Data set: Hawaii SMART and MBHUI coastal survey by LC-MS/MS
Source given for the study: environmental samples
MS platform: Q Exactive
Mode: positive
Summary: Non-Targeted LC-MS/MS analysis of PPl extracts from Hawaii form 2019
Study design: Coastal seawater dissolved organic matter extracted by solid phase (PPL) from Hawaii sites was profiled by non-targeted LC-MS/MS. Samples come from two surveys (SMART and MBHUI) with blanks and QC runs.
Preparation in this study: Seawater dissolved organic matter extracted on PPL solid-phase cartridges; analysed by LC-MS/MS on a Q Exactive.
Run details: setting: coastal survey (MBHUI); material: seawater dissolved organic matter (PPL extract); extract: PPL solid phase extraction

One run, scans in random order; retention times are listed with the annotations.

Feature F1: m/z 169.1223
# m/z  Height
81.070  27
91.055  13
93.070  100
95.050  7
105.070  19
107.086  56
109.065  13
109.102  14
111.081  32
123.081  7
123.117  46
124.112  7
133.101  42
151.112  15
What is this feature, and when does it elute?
C10H17O2+; most likely C10H16O2 as [M+H]+. No structure assigned. Likely class: Lactones. Confidence 0.99. RT 5.8 min.
Peak assignments: 81.070: C6H9+ loss of C4H8O2; 91.055: C7H7+ loss of C3H10O2; 93.070: C7H9+ loss of C3H8O2; 95.050: C6H7O+ loss of C4H10O; 105.070: C8H9+ loss of C2H8O2; 107.086: C8H11+ loss of C2H6O2; 109.065: C7H9O+ loss of C3H8O; 109.102: C8H13+ loss of C2H4O2; 111.081: C7H11O+ loss of C3H6O; 123.081: C8H11O+ loss of C2H6O; 123.117: C9H15+ loss of CH2O2; 133.101: C10H13+ loss of 2 H2O; 151.112: C10H15O+ loss of H2O

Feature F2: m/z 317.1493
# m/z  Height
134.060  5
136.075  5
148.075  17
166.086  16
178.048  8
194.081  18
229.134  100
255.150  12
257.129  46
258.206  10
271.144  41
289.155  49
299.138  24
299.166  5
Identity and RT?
C17H21N2O4+; most likely C17H20N2O4 as [M+H]+. No structure assigned. Confidence 0.80. RT 6.1 min.
Peak assignments: 134.060: C8H8NO+; 136.075: C8H10NO+; 148.075: C9H10NO+; 166.086: C9H12NO2+; 194.081: C10H12NO3+; 229.134: C14H17N2O+ loss of C3H4O3; 255.150: C16H19N2O+ loss of CH2O3; 257.129: C15H17N2O2+ loss of C2H4O2; 271.144: C16H19N2O2+ loss of CH2O2; 289.155: C16H21N2O3+ loss of CO

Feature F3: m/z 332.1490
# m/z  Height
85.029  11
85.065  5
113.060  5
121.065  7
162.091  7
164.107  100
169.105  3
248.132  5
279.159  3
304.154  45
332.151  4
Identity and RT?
Ion formula C18H22NO5+; adduct and structure open. Confidence 0.97. RT 6.9 min.
Peak assignments: 85.029: C4H5O2+; 85.065: C5H9O+; 113.060: C6H9O2+; 121.065: C8H9O+; 162.091: C10H12NO+; 164.107: C10H14NO+; 304.154: C17H22NO4+ loss of CO; 332.151: C18H22NO5+ (precursor)

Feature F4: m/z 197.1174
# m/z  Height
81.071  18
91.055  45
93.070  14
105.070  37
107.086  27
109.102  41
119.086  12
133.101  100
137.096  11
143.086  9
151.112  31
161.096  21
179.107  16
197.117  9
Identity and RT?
Ion formula C11H17O3+; adduct and structure open. Confidence 1.00. RT 5.9 min.
Peak assignments: 81.071: C6H9+; 91.055: C7H7+; 93.070: C7H9+; 105.070: C8H9+ loss of C3H8O3; 107.086: C8H11+ loss of C3H6O3; 109.102: C8H13+ loss of C3H4O3; 119.086: C9H11+ loss of C2H6O3; 133.101: C10H13+ loss of CH2O2 + H2O; 137.096: C9H13O+ loss of C2H4O2; 143.086: C11H11+ loss of 3 H2O; 151.112: C10H15O+ loss of CH2O2; 161.096: C11H13O+ loss of 2 H2O; 179.107: C11H15O2+ loss of H2O; 197.117: C11H17O3+ (precursor)
Chance of each structure for C11H16O3 [M+H]+: 0.27 Loliolide, CC1(C)CC(O)CC2(C)OC(=O)C=C12; 0.04 1-oxacyclododec-9-ene-2,12-dione, O=C1CC=CCCCCCCC(=O)O1; 0.69 not listed

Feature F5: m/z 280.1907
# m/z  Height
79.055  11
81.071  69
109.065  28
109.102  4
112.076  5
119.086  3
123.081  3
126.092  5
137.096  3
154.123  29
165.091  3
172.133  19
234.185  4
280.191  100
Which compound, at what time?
Ion formula C16H26NO3+; adduct and structure open. Confidence 0.99. RT 5.9 min.
Peak assignments: 79.055: C6H7+; 81.071: C6H9+; 109.065: C7H9O+; 109.102: C8H13+; 112.076: C6H10NO+; 119.086: C9H11+; 126.092: C7H12NO+; 137.096: C9H13O+; 154.123: C9H16NO+; 172.133: C9H18NO2+; 234.185: C15H24NO+ loss of CH2O2; 280.191: C16H26NO3+ (precursor)

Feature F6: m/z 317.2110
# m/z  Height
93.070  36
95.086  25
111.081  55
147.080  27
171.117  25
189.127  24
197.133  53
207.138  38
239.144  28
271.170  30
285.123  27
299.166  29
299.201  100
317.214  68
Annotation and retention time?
Ion formula C20H29O3+; adduct and structure open. Confidence 1.00. RT 6.9 min.
Peak assignments: 93.070: C7H9+; 95.086: C7H11+; 111.081: C7H11O+; 147.080: C10H11O+; 171.117: C13H15+; 189.127: C13H17O+; 197.133: C15H17+; 207.138: C13H19O2+; 239.144: C17H19O+ loss of C3H10O2; 271.170: C18H23O2+ loss of C2H6O; 299.201: C20H27O2+ loss of H2O; 317.214: C20H29O3+ (precursor)

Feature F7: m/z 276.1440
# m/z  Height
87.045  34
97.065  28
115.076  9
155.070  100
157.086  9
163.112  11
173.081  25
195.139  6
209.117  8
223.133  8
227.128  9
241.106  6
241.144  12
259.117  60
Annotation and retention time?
C12H22NO6+; most likely C12H18O6 as [M+NH4]+. No structure assigned. Confidence 0.93. RT 6.7 min.
Peak assignments: 87.045: C4H7O2+; 97.065: C6H9O+; 115.076: C6H11O2+; 155.070: C8H11O3+; 157.086: C8H13O3+; 163.112: C11H15O+; 173.081: C8H13O4+

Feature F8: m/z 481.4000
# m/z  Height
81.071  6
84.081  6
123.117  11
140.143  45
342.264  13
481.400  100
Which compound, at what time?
[M+H]+, C28H52N2O4, CC1(C)CC(OC(=O)CCCCCCCCC(=O)OC2CC(C)(C)NC(C)(C)C2)CC(C)(C)N1, Bis(2,2,6,6-tetramethyl-4-piperidyl)sebacate [level 2]. RT 6.0 min.
Peak assignments: 81.071: C6H9+; 84.081: C5H10N+ tetrahydropyridinium (piperidine type); 123.117: C9H15+; 140.143: C9H18N+ from *C1CC(C)(C)NC(C)(C)C1; 342.264: C19H36NO4+ from *OC(=O)CCCCCCCCC(=O)OC1CC(C)(C)NC(C)(C)C1; 481.400: C28H53N2O4+ (precursor)

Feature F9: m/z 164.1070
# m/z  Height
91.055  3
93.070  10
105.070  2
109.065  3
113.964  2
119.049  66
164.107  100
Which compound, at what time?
Ion formula C10H14NO+; adduct and structure open. Likely class: Benzene and substituted derivatives. Confidence 1.00. RT 6.0 min.
Peak assignments: 91.055: C7H7+ loss of C3H7NO; 93.070: C7H9+ loss of C3H5NO; 109.065: C7H9O+ loss of C3H5N; 119.049: C8H7O+ loss of C2H7N; 164.107: C10H14NO+ (precursor)

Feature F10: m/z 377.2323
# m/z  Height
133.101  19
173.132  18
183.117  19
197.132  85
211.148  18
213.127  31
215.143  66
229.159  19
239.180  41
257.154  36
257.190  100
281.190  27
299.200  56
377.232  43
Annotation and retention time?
Ion formula C22H33O5+; adduct and structure open. Confidence 1.00. RT 6.4 min.
Peak assignments: 133.101: C10H13+; 173.132: C13H17+; 183.117: C14H15+; 197.132: C15H17+; 211.148: C16H19+; 213.127: C15H17O+; 215.143: C15H19O+; 229.159: C16H21O+; 239.180: C18H23+; 257.154: C17H21O2+; 257.190: C18H25O+; 377.232: C22H33O5+ (precursor)

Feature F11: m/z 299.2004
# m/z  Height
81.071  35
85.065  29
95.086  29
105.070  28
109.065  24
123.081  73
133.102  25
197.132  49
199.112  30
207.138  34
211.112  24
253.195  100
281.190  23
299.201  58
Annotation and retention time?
Ion formula C20H27O2+; adduct and structure open. Confidence 1.00. RT 6.5 min.
Peak assignments: 81.071: C6H9+; 85.065: C5H9O+; 95.086: C7H11+; 105.070: C8H9+; 109.065: C7H9O+; 123.081: C8H11O+; 133.102: C10H13+; 197.132: C15H17+; 199.112: C14H15O+; 207.138: C13H19O2+ loss of C7H8; 211.112: C15H15O+ loss of C5H12O; 253.195: C19H25+ loss of CH2O2; 281.190: C20H25O+ loss of H2O; 299.201: C20H27O2+ (precursor)

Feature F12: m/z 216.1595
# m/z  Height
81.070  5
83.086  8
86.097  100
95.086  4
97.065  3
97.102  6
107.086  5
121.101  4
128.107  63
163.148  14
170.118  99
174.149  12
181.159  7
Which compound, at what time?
Ethyl 3-(N-butylacetamido)propionate, CCCCN(CCC(=O)OCC)C(C)=O; C11H21NO3, [M+H]+. No standard was run. Confidence 0.94. RT 6.8 min.
Peak assignments: 81.070: C6H9+; 83.086: C6H11+; 86.097: C5H12N+; 97.102: C7H13+; 107.086: C8H11+; 121.101: C9H13+ loss of C2H9NO3; 128.107: C7H14NO+ from *CN(CCCC)C(C)=O; 170.118: C9H16NO2+ loss of C2H6O; 174.149: C9H20NO2+ loss of C2H2O
Chance of each structure for C11H21NO3 [M+H]+: 0.94 Ethyl 3-(N-butylacetamido)propionate, CCCCN(CCC(=O)OCC)C(C)=O; 0.06 not listed

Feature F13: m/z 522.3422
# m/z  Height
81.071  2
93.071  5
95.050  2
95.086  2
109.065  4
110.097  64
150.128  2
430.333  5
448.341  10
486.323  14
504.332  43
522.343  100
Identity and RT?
Ion formula C29H48NO7+; adduct and structure open. Confidence 1.00. RT 6.6 min.
Peak assignments: 93.071: C7H9+; 109.065: C7H9O+; 110.097: C7H12N+; 430.333: C27H44NO3+ loss of C2H4O4; 486.323: C29H44NO5+ loss of 2 H2O; 504.332: C29H46NO6+ loss of H2O; 522.343: C29H48NO7+ (precursor)

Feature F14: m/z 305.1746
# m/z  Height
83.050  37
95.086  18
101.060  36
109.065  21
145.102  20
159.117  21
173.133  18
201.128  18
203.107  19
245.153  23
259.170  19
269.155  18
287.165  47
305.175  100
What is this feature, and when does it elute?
Ion formula C18H25O4+; adduct and structure open. Confidence 1.00. RT 6.4 min.
Peak assignments: 83.050: C5H7O+; 95.086: C7H11+; 101.060: C5H9O2+; 109.065: C7H9O+; 145.102: C11H13+; 159.117: C12H15+; 173.133: C13H17+; 201.128: C14H17O+; 203.107: C13H15O2+; 259.170: C17H23O2+ loss of CH2O2; 269.155: C18H21O2+ loss of 2 H2O; 287.165: C18H23O3+ loss of H2O; 305.175: C18H25O4+ (precursor)

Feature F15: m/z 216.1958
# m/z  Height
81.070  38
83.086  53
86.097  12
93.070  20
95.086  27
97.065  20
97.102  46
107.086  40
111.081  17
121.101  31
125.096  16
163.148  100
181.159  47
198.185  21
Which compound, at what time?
Ion formula C12H26NO2+; adduct and structure open. Confidence 1.00. RT 6.7 min.
Peak assignments: 81.070: C6H9+; 83.086: C6H11+; 86.097: C5H12N+; 93.070: C7H9+; 95.086: C7H11+; 97.065: C6H9O+; 97.102: C7H13+; 107.086: C8H11+; 111.081: C7H11O+; 121.101: C9H13+ loss of C3H13NO2; 163.148: C12H19+ loss of 2 H2O + NH3; 181.159: C12H21O+ loss of H2O + NH3; 198.185: C12H24NO+ loss of H2O

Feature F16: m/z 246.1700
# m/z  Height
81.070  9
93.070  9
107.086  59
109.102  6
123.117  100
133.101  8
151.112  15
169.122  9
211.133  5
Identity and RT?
Ion formula C12H24NO4+; adduct and structure open. Confidence 1.00. RT 5.8 min.
Peak assignments: 81.070: C6H9+; 93.070: C7H9+; 107.086: C8H11+; 109.102: C8H13+; 123.117: C9H15+; 133.101: C10H13+; 151.112: C10H15O+ loss of C2H9NO3; 169.122: C10H17O2+ loss of C2H7NO2; 211.133: C12H19O3+ loss of H2O + NH3

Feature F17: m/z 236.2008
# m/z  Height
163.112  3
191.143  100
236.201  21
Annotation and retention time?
Ion formula C15H26NO+; adduct and structure open. Confidence 1.00. RT 6.9 min.
Peak assignments: 191.143: C13H19O+ loss of C2H7N; 236.201: C15H26NO+ (precursor)

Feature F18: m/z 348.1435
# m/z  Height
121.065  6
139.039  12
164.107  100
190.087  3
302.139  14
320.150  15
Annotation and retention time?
Ion formula C18H22NO6+; adduct and structure open. Confidence 0.94. RT 6.5 min.
Peak assignments: 121.065: C8H9O+; 139.039: C7H7O3+; 164.107: C10H14NO+; 302.139: C17H20NO4+ loss of CH2O2; 320.150: C17H22NO5+ loss of CO

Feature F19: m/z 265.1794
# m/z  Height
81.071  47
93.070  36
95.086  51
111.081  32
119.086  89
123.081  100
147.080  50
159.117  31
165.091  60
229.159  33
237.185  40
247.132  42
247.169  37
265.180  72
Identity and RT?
Ion formula C16H25O3+; adduct and structure open. Confidence 1.00. RT 6.0 min.
Peak assignments: 81.071: C6H9+; 93.070: C7H9+; 95.086: C7H11+; 111.081: C7H11O+; 119.086: C9H11+; 123.081: C8H11O+; 147.080: C10H11O+; 159.117: C12H15+; 165.091: C10H13O2+; 229.159: C16H21O+ loss of 2 H2O; 237.185: C15H25O2+ loss of CO; 265.180: C16H25O3+ (precursor)

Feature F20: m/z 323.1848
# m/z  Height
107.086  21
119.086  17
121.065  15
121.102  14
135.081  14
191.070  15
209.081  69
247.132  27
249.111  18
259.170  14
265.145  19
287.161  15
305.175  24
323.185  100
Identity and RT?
Ion formula C18H27O5+; adduct and structure open. Confidence 0.99. RT 6.9 min.
Peak assignments: 107.086: C8H11+; 119.086: C9H11+; 121.065: C8H9O+; 121.102: C9H13+; 135.081: C9H11O+; 191.070: C11H11O3+; 209.081: C11H13O4+; 259.170: C17H23O2+ loss of CH2O2 + H2O; 265.145: C15H21O4+ loss of C3H6O; 305.175: C18H25O4+ loss of H2O; 323.185: C18H27O5+ (precursor)

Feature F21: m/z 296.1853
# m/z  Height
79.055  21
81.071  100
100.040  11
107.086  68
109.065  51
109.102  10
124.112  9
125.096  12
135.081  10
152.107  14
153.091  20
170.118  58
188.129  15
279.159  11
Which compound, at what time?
Ion formula C16H26NO4+; adduct and structure open. Confidence 1.00. RT 6.3 min.
Peak assignments: 79.055: C6H7+; 81.071: C6H9+; 100.040: C4H6NO2+; 107.086: C8H11+; 109.065: C7H9O+; 109.102: C8H13+; 124.112: C8H14N+; 125.096: C8H13O+; 135.081: C9H11O+; 152.107: C9H14NO+; 153.091: C9H13O2+; 170.118: C9H16NO2+; 188.129: C9H18NO3+; 279.159: C16H23O4+ loss of NH3

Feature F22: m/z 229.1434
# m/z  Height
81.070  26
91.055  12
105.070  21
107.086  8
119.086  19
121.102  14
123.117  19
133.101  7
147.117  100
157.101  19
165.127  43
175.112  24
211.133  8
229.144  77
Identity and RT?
[M+H]+ of C12H20O4. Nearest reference: FA 12:2;O2; the fit is partial. RT 6.8 min.
Peak assignments: 81.070: C6H9+; 91.055: C7H7+; 105.070: C8H9+; 107.086: C8H11+; 119.086: C9H11+; 121.102: C9H13+; 123.117: C9H15+; 133.101: C10H13+ loss of C2H8O4; 147.117: C11H15+ loss of CH6O4; 157.101: C12H13+ loss of H8O4; 165.127: C11H17O+ loss of CH2O2 + H2O; 175.112: C12H15O+ loss of 3 H2O; 229.144: C12H21O4+ (precursor)

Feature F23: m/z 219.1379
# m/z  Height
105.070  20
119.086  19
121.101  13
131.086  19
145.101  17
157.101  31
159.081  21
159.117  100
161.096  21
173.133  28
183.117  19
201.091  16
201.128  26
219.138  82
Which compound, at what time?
Ion formula C14H19O2+; adduct and structure open. Confidence 1.00. RT 6.9 min.
Peak assignments: 105.070: C8H9+; 119.086: C9H11+; 121.101: C9H13+ loss of C5H6O2; 131.086: C10H11+ loss of C4H8O2; 145.101: C11H13+ loss of C3H6O2; 157.101: C12H13+ loss of C2H6O2; 159.081: C11H11O+ loss of C3H8O; 159.117: C12H15+ loss of C2H4O2; 161.096: C11H13O+ loss of C3H6O; 173.133: C13H17+ loss of CH2O2; 183.117: C14H15+ loss of 2 H2O; 201.128: C14H17O+ loss of H2O; 219.138: C14H19O2+ (precursor)

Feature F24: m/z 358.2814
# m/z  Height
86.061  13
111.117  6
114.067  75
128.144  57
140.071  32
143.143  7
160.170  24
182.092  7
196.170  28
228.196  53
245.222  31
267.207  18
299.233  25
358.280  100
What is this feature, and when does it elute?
Formula C17H35N5O3 ([M+H]+), rings plus double bonds: 3. No structure assigned. RT 5.7 min.
Peak assignments: 86.061: C4H8NO+; 111.117: C8H15+; 114.067: C4H8N3O+; 128.144: C8H18N+; 140.071: C7H10NO2+; 143.143: C9H19O+; 160.170: C9H22NO+; 182.092: C8H12N3O2+; 196.170: C12H22NO+; 228.196: C13H26NO2+; 245.222: C13H29N2O2+; 267.207: C15H27N2O2+ loss of C2H9N3O; 299.233: C16H31N2O3+ loss of CH5N3; 358.280: C17H36N5O3+ (precursor)

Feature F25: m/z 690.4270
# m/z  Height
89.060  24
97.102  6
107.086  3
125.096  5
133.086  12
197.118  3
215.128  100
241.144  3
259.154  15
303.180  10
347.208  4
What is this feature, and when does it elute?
C31H64NO15+; most likely C31H60O15 as [M+NH4]+. No structure assigned. Confidence 0.98. RT 6.8 min.
Peak assignments: 89.060: C4H9O2+; 97.102: C7H13+; 125.096: C8H13O+; 133.086: C6H13O3+; 215.128: C11H19O4+; 259.154: C13H23O5+; 303.180: C15H27O6+
Chance of each structure for C31H60O15 [M+NH4]+: 0.20 O=C(O)CCCCCCCC(=O)OCCOCCOCCOCCOCCOCCOCCOCCOCCOCCOCCO (in silico); 0.80 not listed

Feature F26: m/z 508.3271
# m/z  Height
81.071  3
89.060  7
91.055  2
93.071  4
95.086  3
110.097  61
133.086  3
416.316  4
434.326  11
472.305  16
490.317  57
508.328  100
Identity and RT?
Ion formula C28H46NO7+; adduct and structure open. Confidence 1.00. RT 6.2 min.
Peak assignments: 81.071: C6H9+; 93.071: C7H9+; 95.086: C7H11+; 110.097: C7H12N+; 416.316: C26H42NO3+ loss of C2H4O4; 490.317: C28H44NO6+ loss of H2O; 508.328: C28H46NO7+ (precursor)
